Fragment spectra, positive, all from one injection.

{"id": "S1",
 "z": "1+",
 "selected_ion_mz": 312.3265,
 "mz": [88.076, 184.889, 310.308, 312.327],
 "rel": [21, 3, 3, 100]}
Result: The ion is C20H42NO+. Estimated probability 0.99. It comes off at 9.3 min.
Fragment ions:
88.076 = C4H10NO+
312.327 = C20H42NO+ (precursor)

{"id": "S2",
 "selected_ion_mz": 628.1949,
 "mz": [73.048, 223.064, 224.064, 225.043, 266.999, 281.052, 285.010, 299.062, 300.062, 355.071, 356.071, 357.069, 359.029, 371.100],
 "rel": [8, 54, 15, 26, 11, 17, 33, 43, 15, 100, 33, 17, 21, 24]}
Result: Not annotated. It comes off at 9.4 min.

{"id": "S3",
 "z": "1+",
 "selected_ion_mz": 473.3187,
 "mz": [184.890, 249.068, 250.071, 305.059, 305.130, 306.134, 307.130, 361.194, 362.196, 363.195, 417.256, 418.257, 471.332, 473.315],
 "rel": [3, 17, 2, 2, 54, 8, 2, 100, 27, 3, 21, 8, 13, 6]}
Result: C29H46O3P+; most likely C29H45O3P as [M+H]+. No structure assigned. Estimated probability 0.94. It comes off at 9.6 min.
Chance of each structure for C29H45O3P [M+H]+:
CC(C)(C)c1ccc(OP(C)(=O)Oc2ccc(C(C)(C)C)cc2C(C)(C)C)c(C(C)(C)C)c1 0.25
bis(2,4-ditert-butylphenyl) methyl phosphite, COP(Oc1ccc(C(C)(C)C)cc1C(C)(C)C)Oc1ccc(C(C)(C)C)cc1C(C)(C)C 0.14
Cc1cc(C(C)(C)C)c(OP(O)Oc2ccc(C(C)(C)C)cc2C(C)(C)C)c(C(C)(C)C)c1 0.11
not listed 0.50
Fragment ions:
249.068 = C13H14O3P+
305.130 = C17H22O3P+
361.194 = C21H30O3P+
417.256 = C25H38O3P+
473.315 = C29H46O3P+ (precursor)

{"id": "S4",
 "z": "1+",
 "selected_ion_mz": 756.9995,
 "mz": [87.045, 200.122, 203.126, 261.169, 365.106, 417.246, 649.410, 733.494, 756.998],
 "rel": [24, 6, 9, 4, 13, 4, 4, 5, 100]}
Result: Formula C20H18BrFN8O18 ([M+H]+), rings plus double bonds: 15. No structure assigned. It comes off at 10.1 min.
Fragment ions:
87.045 = C4H7O2+
756.998 = C20H19BrFN8O18+ (precursor)

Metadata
Species: Mus musculus
Acquired on: maXis
Preparation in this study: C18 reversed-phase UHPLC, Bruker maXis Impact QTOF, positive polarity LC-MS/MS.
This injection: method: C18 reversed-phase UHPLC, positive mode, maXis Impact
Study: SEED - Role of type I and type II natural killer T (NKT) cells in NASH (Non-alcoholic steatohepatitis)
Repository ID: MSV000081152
